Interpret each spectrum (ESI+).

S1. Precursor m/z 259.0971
peaks = {259.097: (999, "C15H15O4+ (precursor)"), 229.049: (313, "C13H9O4+"), 227.070: (108, "C14H11O3+"), 201.054: (60, "C12H9O3+"), 205.050: (52, "C11H9O4+"), 189.056: (49, "C11H9O3+"), 217.049: (45, "C12H9O4+"), 213.054: (43, "C13H9O3+"), 244.074: (38, "C14H12O4+•"), 230.053: 36, 203.034: (26, "C11H7O4+"), 243.065: (25, "C14H11O4+"), 161.059: (24, "C10H9O2+"), 202.027: 16, 229.086: (15, "C14H13O3+"), 177.052: 13}
C15H15O4+; most likely C15H14O4 as [M+H]+. No structure assigned. Class: Coumarins and derivatives. (p = 0.91). Observed at 5.6 min.
Candidates for C15H14O4 [M+H]+, with the chance of each: Xanthoxyletin, COc1c2c(cc3oc(=O)ccc13)OC(C)(C)C=C2 24%; 5-Methoxyseselin, COc1cc2c(c3oc(=O)ccc13)C=CC(C)(C)O2 7%; something else 69%

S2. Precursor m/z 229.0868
peaks = {229.087: (999, "C14H13O3+ (precursor)"), 175.040: (108, "C10H7O3+"), 213.055: (69, "C13H9O3+"), 214.063: (64, "C13H10O3+•"), 159.044: (31, "C10H7O2+"), 187.039: (27, "C11H7O3+"), 187.076: (23, "C12H11O2+"), 211.078: 21, 155.087: 21, 147.043: 18, 185.060: (18, "C12H9O2+"), 201.057: 15, 173.064: 14, 215.068: 14, 131.048: (12, "C9H7O+"), 145.099: 12, 188.042: 11, 183.075: 10, 201.093: 10, 117.068: 9, 176.043: 9, 157.064: (9, "C11H9O+"), 128.062: 8, 168.057: 8, 141.070: (8, "C11H9+"), 158.068: 8, 186.067: 8, 142.079: 7}
C14H13O3+; most likely C14H12O3 as [M+H]+. No structure assigned. (p = 0.96). Observed at 4.8 min.
Candidates for C14H12O3 [M+H]+, with the chance of each: Seselin, CC1(C)C=Cc2c(ccc3ccc(=O)oc23)O1 19%; Xanthyletin, CC1(C)C=Cc2cc3ccc(=O)oc3cc2O1 11%; something else 70%

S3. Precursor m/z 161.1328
peaks = {161.133: (999, "C12H17+ (precursor)"), 105.070: (382, "C8H9+"), 119.086: (317, "C9H11+"), 133.102: (168, "C10H13+"), 81.070: (150, "C6H9+"), 91.055: (57, "C7H7+"), 93.068: 49, 106.073: 44, 120.092: 42, 134.104: 32, 95.085: (25, "C7H11+"), 107.084: 25, 79.054: (22, "C6H7+"), 115.055: 20}
Ion formula C12H17+; adduct and structure open. (p = 0.99). Observed at 5.0 min.

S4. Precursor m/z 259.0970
peaks = {259.097: (999, "C15H15O4+ (precursor)"), 229.051: (304, "C13H9O4+"), 189.055: (186, "C11H9O3+"), 227.070: (131, "C14H11O3+"), 217.050: (72, "C12H9O4+"), 244.074: (65, "C14H12O4+•"), 231.101: (62, "C14H15O3+"), 201.056: (61, "C12H9O3+"), 204.067: 56, 205.050: (56, "C11H9O4+"), 230.054: 36, 213.053: 32, 131.049: (30, "C9H7O+"), 190.058: 28, 217.086: (27, "C13H13O3+"), 243.063: 24, 202.028: 21, 228.075: 20, 173.059: (20, "C11H9O2+"), 203.073: 19, 171.080: (18, "C12H11O+"), 161.060: (15, "C10H9O2+"), 203.035: (15, "C11H7O4+"), 177.054: (14, "C10H9O3+"), 229.085: (14, "C14H13O3+"), 188.073: 14, 202.091: 13, 226.063: 13}
Ion formula C15H15O4+; adduct and structure open. Class: Coumarins and derivatives. (p = 1.00). Observed at 4.8 min.

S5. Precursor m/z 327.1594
peaks = {327.160: (999, "C20H23O4+ (precursor)"), 239.071: (324, "C15H11O3+"), 271.097: (281, "C16H15O4+"), 285.112: (195, "C17H17O4+"), 297.113: (169, "C18H17O4+"), 259.098: (92, "C15H15O4+"), 183.079: 92, 253.087: (84, "C16H13O3+"), 241.049: (81, "C14H9O4+"), 211.076: (76, "C14H11O2+"), 155.085: (63, "C12H11+"), 203.034: (60, "C11H7O4+"), 227.070: (58, "C14H11O3+"), 298.117: 55, 213.053: 54, 240.079: (51, "C15H12O3+•"), 217.049: (49, "C12H9O4+"), 255.068: 44, 286.115: 40, 254.099: 38, 256.069: 36, 272.100: 35, 128.063: 33, 242.055: 29, 225.089: 28, 191.034: (25, "C10H7O4+"), 229.053: 25, 269.082: (25, "C16H13O4+")}
Ion formula C20H23O4+; adduct and structure open. (p = 1.00). Observed at 5.1 min.

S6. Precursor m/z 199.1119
peaks = {199.112: 999, 157.065: (205, "C11H9O+"), 184.089: (184, "C13H12O+•"), 171.080: (160, "C12H11O+"), 145.103: 124, 129.070: (115, "C10H9+"), 158.069: 112, 183.080: (85, "C13H11O+"), 128.062: (76, "C10H8+•"), 170.074: 67, 143.084: 59, 145.065: (59, "C10H9O+"), 169.065: (59, "C12H9O+"), 171.117: (48, "C13H15+"), 159.079: (46, "C11H11O+"), 181.104: 44, 185.089: 41, 180.072: 35, 165.071: (34, "C13H9+"), 173.059: 30, 81.069: (29, "C6H9+"), 166.078: (28, "C13H10+•"), 197.075: 28, 157.088: 27, 156.056: (27, "C11H8O+•"), 156.093: (27, "C12H12+•"), 167.087: 24, 107.045: 23}
Ion formula C14H15O+; adduct and structure open. (p = 1.00). Observed at 6.4 min.

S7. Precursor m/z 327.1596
peaks = {327.160: (999, "C20H23O4+ (precursor)"), 271.098: (199, "C16H15O4+"), 239.071: (181, "C15H11O3+"), 285.113: (173, "C17H17O4+"), 297.112: (170, "C18H17O4+"), 259.099: 105, 255.063: 93, 203.033: (82, "C11H7O4+"), 183.081: (77, "C13H11O+"), 241.049: (59, "C14H9O4+"), 253.088: 57, 298.119: (46, "C18H18O4+•"), 227.070: (44, "C14H11O3+"), 155.087: 44, 211.074: (42, "C14H11O2+"), 229.052: 41, 213.052: 36, 217.048: (34, "C12H9O4+"), 272.101: 31, 201.053: 30, 270.086: 29, 228.076: 29, 225.092: (29, "C15H13O2+"), 240.080: 28, 286.116: 26, 185.057: 25, 197.097: (23, "C14H13O+"), 253.040: 22}
C20H23O4+; most likely C20H22O4 as [M+H]+. No structure assigned. (p = 0.98). Observed at 5.1 min.
Candidates for C20H22O4 [M+H]+, with the chance of each: Dentatin, C=CC(C)(C)c1c2c(c(OC)c3ccc(=O)oc13)C=CC(C)(C)O2 29%; C=CC(C)(C)c1c(OC)c2c(c3ccc(=O)oc13)OC(C)(C)C=C2 17%; something else 54%

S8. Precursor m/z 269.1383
peaks = {135.081: (999, "C9H11O+"), 163.076: (886, "C10H11O2+"), 181.121: (718, "C11H17O2+"), 107.086: (588, "C8H11+"), 209.118: (386, "C12H17O3+"), 117.070: (213, "C9H9+"), 266.071: 210, 164.079: 191, 241.143: (188, "C13H21O4+"), 177.129: 132, 191.107: (128, "C12H15O2+"), 195.099: 120, 182.124: 117, 228.064: 109, 108.090: 108, 182.095: (101, "C10H14O3+•"), 121.065: (100, "C8H9O+"), 269.137: (100, "C14H21O5+ (precursor)"), 229.090: 90, 118.071: 87, 167.107: (87, "C10H15O2+"), 257.067: 86, 186.062: 85, 105.034: (82, "C7H5O+"), 214.065: 82, 242.082: 81, 81.069: (79, "C6H9+"), 258.070: 78}
Ion formula C14H21O5+; adduct and structure open. (p = 1.00). Observed at 5.7 min.

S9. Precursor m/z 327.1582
peaks = {327.159: (999, "C20H23O4+ (precursor)"), 271.096: (340, "C16H15O4+"), 239.069: (254, "C15H11O3+"), 285.112: (205, "C17H17O4+"), 297.110: (132, "C18H17O4+"), 211.075: (73, "C14H11O2+"), 259.096: (71, "C15H15O4+"), 253.086: (70, "C16H13O3+"), 241.049: (63, "C14H9O4+"), 183.079: (61, "C13H11O+"), 255.066: (58, "C15H11O4+"), 272.098: 52, 286.112: 49, 105.033: (48, "C7H5O+"), 217.048: (48, "C12H9O4+"), 185.060: (45, "C12H9O2+"), 197.094: 41, 155.086: (41, "C12H11+"), 229.049: (39, "C13H9O4+"), 213.052: 38, 203.036: 37, 225.054: (36, "C14H9O3+"), 240.075: 33, 243.060: 33, 175.039: (29, "C10H7O3+"), 228.075: 28, 85.064: (25, "C5H9O+"), 197.058: 22}
C20H23O4+; most likely C20H22O4 as [M+H]+. No structure assigned. (p = 0.97). Observed at 5.2 min.
Candidates for C20H22O4 [M+H]+, with the chance of each: Dentatin, C=CC(C)(C)c1c2c(c(OC)c3ccc(=O)oc13)C=CC(C)(C)O2 29%; C=CC(C)(C)c1c(OC)c2c(c3ccc(=O)oc13)OC(C)(C)C=C2 17%; something else 54%

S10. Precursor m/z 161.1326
peaks = {161.133: (999, "C12H17+ (precursor)"), 105.070: (327, "C8H9+"), 119.086: (157, "C9H11+"), 81.069: (117, "C6H9+"), 107.086: (78, "C8H11+"), 91.055: (70, "C7H7+"), 133.103: 58, 93.067: 45, 131.085: (37, "C10H11+"), 131.050: 35, 95.085: (30, "C7H11+"), 159.117: 22, 134.103: 20, 132.093: 17, 83.087: 16, 82.075: 15, 83.026: 15, 133.061: 14}
Ion formula C12H17+; adduct and structure open. (p = 1.00). Observed at 5.1 min.

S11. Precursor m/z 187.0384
peaks = {187.039: (999, "C11H7O3+ (precursor)"), 131.049: (245, "C9H7O+"), 159.044: (119, "C10H7O2+"), 143.049: (42, "C10H7O+"), 132.053: 32, 171.042: 19, 115.054: (14, "C9H7+"), 160.048: 14, 185.060: 12}
C11H7O3+; most likely C11H6O3 as [M+H]+. No structure assigned. Class: Coumarins and derivatives. (p = 0.96). Observed at 5.4 min.

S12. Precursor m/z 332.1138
peaks = {332.114: (999, "C17H18NO6+ (precursor)"), 317.090: (223, "C16H15NO6+•"), 299.079: (211, "C16H13NO5+•"), 271.082: (114, "C15H13NO4+•"), 314.104: (107, "C17H16NO5+"), 302.068: 81, 228.063: (74, "C10H12O6+•"), 256.060: (44, "C14H10NO4+"), 316.084: 42, 300.083: 41, 243.090: (41, "C14H13NO3+•"), 244.065: 36, 270.077: (35, "C15H12NO4+"), 272.088: 34, 284.053: 32, 315.109: 31, 259.045: 23, 213.054: (22, "C13H9O3+"), 286.070: (22, "C15H12NO5+"), 298.070: (21, "C16H12NO5+"), 330.098: 19, 318.089: 19, 200.072: (19, "C12H10NO2+"), 281.075: 16, 303.067: 15, 287.075: 15, 312.133: 15, 224.071: (14, "C14H10NO2+")}
C17H18NO6+; most likely C17H17NO6 as [M+H]+. No structure assigned. Class: Quinolines and derivatives. (p = 0.96). Observed at 5.0 min.

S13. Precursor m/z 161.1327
peaks = {161.133: (999, "C12H17+ (precursor)"), 105.070: (408, "C8H9+"), 119.085: (291, "C9H11+"), 133.100: 151, 91.054: (105, "C7H7+"), 81.070: (95, "C6H9+"), 95.085: (36, "C7H11+"), 107.087: 36, 93.072: 29, 117.072: 27, 106.073: 24, 120.090: 23, 131.084: 17}
Ion formula C12H17+; adduct and structure open. (p = 0.99). Observed at 5.0 min.

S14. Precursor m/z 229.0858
peaks = {229.086: (999, "C14H13O3+ (precursor)"), 175.039: (115, "C10H7O3+"), 189.054: (114, "C11H9O3+"), 214.062: (80, "C13H10O3+•"), 187.038: (52, "C11H7O3+"), 159.043: (50, "C10H7O2+"), 213.055: (48, "C13H9O3+"), 131.049: (41, "C9H7O+"), 211.075: (35, "C14H11O2+"), 201.055: (29, "C12H9O3+"), 185.061: 27, 147.044: (19, "C9H7O2+"), 201.092: (17, "C13H13O2+"), 155.084: 17, 152.063: (16, "C12H8+•"), 169.063: 16, 173.060: (14, "C11H9O2+"), 145.063: 13, 186.066: 12, 145.103: 11, 153.068: 11, 158.071: 10, 187.071: 10, 215.061: 10, 167.085: (9, "C13H11+"), 173.096: (9, "C12H13O+"), 170.072: 9, 176.040: 9}
Ion formula C14H13O3+; adduct and structure open. (p = 1.00). Observed at 4.8 min.

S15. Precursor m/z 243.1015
peaks = {243.102: (999, "C15H15O3+ (precursor)"), 189.055: (509, "C11H9O3+"), 131.050: (174, "C9H7O+"), 201.055: (157, "C12H9O3+"), 187.039: (148, "C11H7O3+"), 175.040: (121, "C10H7O3+"), 229.086: (80, "C14H13O3+"), 173.060: (79, "C11H9O2+"), 188.071: 61, 159.044: (59, "C10H7O2+"), 213.054: (56, "C13H9O3+"), 210.093: 56, 203.066: 43, 190.059: 41, 212.071: 40, 160.048: 35, 185.063: 30, 213.074: 29, 174.061: 25, 130.066: 22}
Ion formula C15H15O3+; adduct and structure open. Class: Coumarins and derivatives. (p = 1.00). Observed at 5.4 min.

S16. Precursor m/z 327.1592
peaks = {327.160: (999, "C20H23O4+ (precursor)"), 239.071: (319, "C15H11O3+"), 271.097: (201, "C16H15O4+"), 285.115: 188, 241.049: (138, "C14H9O4+"), 297.112: (131, "C18H17O4+"), 227.071: (88, "C14H11O3+"), 255.065: (74, "C15H11O4+"), 259.099: 73, 213.055: (63, "C13H9O3+"), 240.075: 58, 211.075: (54, "C14H11O2+"), 203.034: (49, "C11H7O4+"), 183.082: 47, 171.082: 40, 185.060: (40, "C12H9O2+"), 257.076: 39, 155.084: 35, 243.063: 33, 295.134: (30, "C19H19O3+"), 253.088: 29, 256.069: 26, 272.091: 26, 217.051: (25, "C12H9O4+"), 153.069: (23, "C12H9+"), 231.065: (23, "C13H11O4+"), 191.034: (22, "C10H7O4+"), 214.065: 21}
C20H23O4+; most likely C20H22O4 as [M+H]+. No structure assigned. (p = 0.97). Observed at 5.2 min.
Candidates for C20H22O4 [M+H]+, with the chance of each: Dentatin, C=CC(C)(C)c1c2c(c(OC)c3ccc(=O)oc13)C=CC(C)(C)O2 29%; C=CC(C)(C)c1c(OC)c2c(c3ccc(=O)oc13)OC(C)(C)C=C2 17%; something else 54%

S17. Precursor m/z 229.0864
peaks = {229.087: (999, "C14H13O3+ (precursor)"), 175.040: (183, "C10H7O3+"), 213.055: (103, "C13H9O3+"), 214.063: (72, "C13H10O3+•"), 187.039: (42, "C11H7O3+"), 159.043: (38, "C10H7O2+"), 147.045: (30, "C9H7O2+"), 211.077: 29, 185.061: 29, 131.049: (28, "C9H7O+"), 155.085: (28, "C12H11+"), 176.042: 23, 187.076: (21, "C12H11O2+"), 186.067: (21, "C12H10O2+•"), 201.090: (20, "C13H13O2+"), 173.061: (18, "C11H9O2+"), 183.079: 16, 158.072: 15, 173.096: (14, "C12H13O+"), 169.064: (13, "C12H9O+"), 154.074: 13, 129.072: 12, 197.097: 11, 212.079: 11, 189.056: (11, "C11H9O3+"), 199.038: (10, "C12H7O3+"), 157.068: 10, 197.061: (10, "C13H9O2+")}
C14H13O3+; most likely C14H12O3 as [M+H]+. No structure assigned. (p = 0.96). Observed at 4.8 min.
Candidates for C14H12O3 [M+H]+, with the chance of each: Seselin, CC1(C)C=Cc2c(ccc3ccc(=O)oc23)O1 19%; Xanthyletin, CC1(C)C=Cc2cc3ccc(=O)oc3cc2O1 11%; something else 70%

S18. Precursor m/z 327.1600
peaks = {327.160: (999, "C20H23O4+ (precursor)"), 271.097: (266, "C16H15O4+"), 239.069: (201, "C15H11O3+"), 285.114: (140, "C17H17O4+"), 255.065: (120, "C15H11O4+"), 297.113: (94, "C18H17O4+"), 217.048: (64, "C12H9O4+"), 241.052: 63, 227.070: (62, "C14H11O3+"), 243.097: 59, 155.086: (44, "C12H11+"), 213.056: (42, "C13H9O3+"), 309.111: 42, 253.084: (42, "C16H13O3+"), 183.080: (41, "C13H11O+"), 203.034: (36, "C11H7O4+"), 299.125: 35, 211.075: (33, "C14H11O2+"), 242.116: 33, 215.074: 32, 298.118: 31, 259.100: 30, 241.087: (30, "C15H13O3+"), 175.041: 29, 286.119: 26, 310.107: 26, 240.071: 25, 269.079: (25, "C16H13O4+")}
C20H23O4+; most likely C20H22O4 as [M+H]+. No structure assigned. (p = 0.96). Observed at 5.0 min.
Candidates for C20H22O4 [M+H]+, with the chance of each: Dentatin, C=CC(C)(C)c1c2c(c(OC)c3ccc(=O)oc13)C=CC(C)(C)O2 29%; C=CC(C)(C)c1c(OC)c2c(c3ccc(=O)oc13)OC(C)(C)C=C2 17%; something else 54%

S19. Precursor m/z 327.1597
peaks = {327.160: (999, "C20H23O4+ (precursor)"), 297.113: (234, "C18H17O4+"), 271.095: (224, "C16H15O4+"), 239.071: (218, "C15H11O3+"), 285.112: (192, "C17H17O4+"), 241.049: (112, "C14H9O4+"), 253.085: (81, "C16H13O3+"), 217.051: (80, "C12H9O4+"), 211.076: (70, "C14H11O2+"), 255.062: 64, 183.083: 58, 259.100: 54, 272.097: 52, 185.058: 50, 197.095: (49, "C14H13O+"), 155.086: (47, "C12H11+"), 240.075: 44, 203.034: (43, "C11H7O4+"), 298.111: 43, 136.040: 39, 243.067: (36, "C14H11O4+"), 210.068: (33, "C14H10O2+•"), 227.071: (33, "C14H11O3+"), 286.126: 29, 229.052: 26, 189.053: 25, 128.063: (25, "C10H8+•"), 231.070: 25}
C20H23O4+; most likely C20H22O4 as [M+H]+. No structure assigned. (p = 0.97). Observed at 5.2 min.
Candidates for C20H22O4 [M+H]+, with the chance of each: Dentatin, C=CC(C)(C)c1c2c(c(OC)c3ccc(=O)oc13)C=CC(C)(C)O2 29%; C=CC(C)(C)c1c(OC)c2c(c3ccc(=O)oc13)OC(C)(C)C=C2 17%; something else 54%

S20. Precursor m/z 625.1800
peaks = {324.085: 999, 302.103: (336, "C16H16NO5+"), 272.090: 127, 272.056: (124, "C14H10NO5+"), 325.087: 122, 303.104: 84, 287.081: 77, 269.067: (60, "C16H10N2NaO+"), 556.162: (54, "C31H26NO9+"), 257.069: 47}
Ion formula C32H30N2NaO10+; adduct and structure open. (p = 0.98). Observed at 4.9 min.

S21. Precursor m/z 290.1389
peaks = {234.076: (999, "C12H12NO4+"), 290.139: (351, "C16H20NO4+ (precursor)"), 202.050: (244, "C11H8NO3+"), 174.055: (175, "C10H8NO2+"), 235.079: 132, 219.053: 82, 148.075: (68, "C9H10NO+"), 176.070: (60, "C10H10NO2+"), 191.058: 54, 133.052: 48}
C16H20NO4+; most likely C16H19NO4 as [M+H]+. No structure assigned. Class: Quinolines and derivatives. (p = 0.88). Observed at 4.6 min.

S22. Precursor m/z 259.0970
peaks = {259.097: (999, "C15H15O4+ (precursor)"), 229.050: (340, "C13H9O4+"), 227.070: (109, "C14H11O3+"), 205.050: (58, "C11H9O4+"), 201.055: (52, "C12H9O3+"), 189.054: (42, "C11H9O3+"), 230.053: 42, 244.073: (41, "C14H12O4+•"), 213.056: (34, "C13H9O3+"), 217.049: (34, "C12H9O4+"), 199.076: (21, "C13H11O2+"), 203.035: 17, 171.080: (16, "C12H11O+"), 161.060: (16, "C10H9O2+"), 243.066: (16, "C14H11O4+"), 241.084: 14, 215.071: (14, "C13H11O3+")}
C15H15O4+; most likely C15H14O4 as [M+H]+. No structure assigned. Class: Coumarins and derivatives. (p = 0.91). Observed at 5.7 min.
Candidates for C15H14O4 [M+H]+, with the chance of each: Xanthoxyletin, COc1c2c(cc3oc(=O)ccc13)OC(C)(C)C=C2 24%; 5-Methoxyseselin, COc1cc2c(c3oc(=O)ccc13)C=CC(C)(C)O2 7%; something else 69%

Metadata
Organism: Citrus sinensis
Acquired on: maXis 4G
Preparation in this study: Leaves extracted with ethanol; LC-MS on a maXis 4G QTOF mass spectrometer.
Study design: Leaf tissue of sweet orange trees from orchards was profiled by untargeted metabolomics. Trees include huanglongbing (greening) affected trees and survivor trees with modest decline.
This injection: material: leaf; method: maXis 4G LC-MS; extract: ethanol
Title: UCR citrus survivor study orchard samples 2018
